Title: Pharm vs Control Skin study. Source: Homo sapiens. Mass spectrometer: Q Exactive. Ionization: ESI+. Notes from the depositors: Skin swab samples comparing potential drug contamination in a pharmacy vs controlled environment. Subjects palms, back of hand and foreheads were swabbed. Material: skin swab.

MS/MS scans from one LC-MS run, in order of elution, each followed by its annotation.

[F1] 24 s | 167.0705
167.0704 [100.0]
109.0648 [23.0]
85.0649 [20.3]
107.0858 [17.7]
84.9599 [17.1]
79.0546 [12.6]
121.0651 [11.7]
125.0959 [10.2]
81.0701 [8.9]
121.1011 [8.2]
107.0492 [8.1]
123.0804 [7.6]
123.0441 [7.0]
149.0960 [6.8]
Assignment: Ion formula C9H11O3+; adduct and structure open. (p = 0.97).
Annotated peaks: 79.0546: C6H7+ (loss of C3H4O3); 81.0701: C6H9+ (loss of C3H2O3); 85.0649: C5H9O+ (loss of C4H2O2); 107.0492: C7H7O+ (loss of C2H4O2); 109.0648: C7H9O+ (loss of C2H2O2); 121.0651: C8H9O+ (loss of CH2O2); 123.0441: C7H7O2+ (loss of C2H4O); 123.0804: C8H11O+ (loss of CO2); 167.0704: precursor

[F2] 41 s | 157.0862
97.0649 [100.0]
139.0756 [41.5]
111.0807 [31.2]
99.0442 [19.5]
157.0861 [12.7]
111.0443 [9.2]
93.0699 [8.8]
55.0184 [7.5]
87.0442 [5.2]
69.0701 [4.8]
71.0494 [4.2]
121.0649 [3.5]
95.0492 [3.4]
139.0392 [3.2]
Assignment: Ion formula C8H13O3+; adduct and structure open. (p = 1.00).
Annotated peaks: 55.0184: C3H3O+; 69.0701: C5H9+ (loss of C3H4O3); 71.0494: C4H7O+ (loss of C4H6O2); 87.0442: C4H7O2+ (loss of C4H6O); 93.0699: C7H9+ (loss of CH2O2 + H2O); 97.0649: C6H9O+ (loss of C2H4O2); 99.0442: C5H7O2+ (loss of C3H6O); 111.0443: C6H7O2+ (loss of C2H6O); 111.0807: C7H11O+ (loss of CH2O2); 139.0756: C8H11O2+ (loss of H2O); 157.0861: precursor

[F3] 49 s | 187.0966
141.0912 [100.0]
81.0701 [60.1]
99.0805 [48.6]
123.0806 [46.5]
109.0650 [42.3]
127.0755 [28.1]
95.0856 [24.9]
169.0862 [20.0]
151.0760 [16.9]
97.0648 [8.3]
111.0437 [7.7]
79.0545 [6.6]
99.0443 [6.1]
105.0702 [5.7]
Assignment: Ion formula C9H15O4+; adduct and structure open. (p = 1.00).
Annotated peaks: 79.0545: C6H7+; 81.0701: C6H9+; 95.0856: C7H11+ (loss of C2H4O4); 97.0648: C6H9O+ (loss of C3H6O3); 99.0443: C5H7O2+ (loss of C4H8O2); 99.0805: C6H11O+ (loss of C3H4O3); 105.0702: C8H9+ (loss of CH6O4); 109.0650: C7H9O+ (loss of C2H6O3); 111.0437: C6H7O2+ (loss of C3H8O2); 123.0806: C8H11O+ (loss of CH2O2 + H2O); 127.0755: C7H11O2+ (loss of C2H4O2); 141.0912: C8H13O2+ (loss of CH2O2); 151.0760: C9H11O2+ (loss of 2 H2O); 169.0862: C9H13O3+ (loss of H2O)
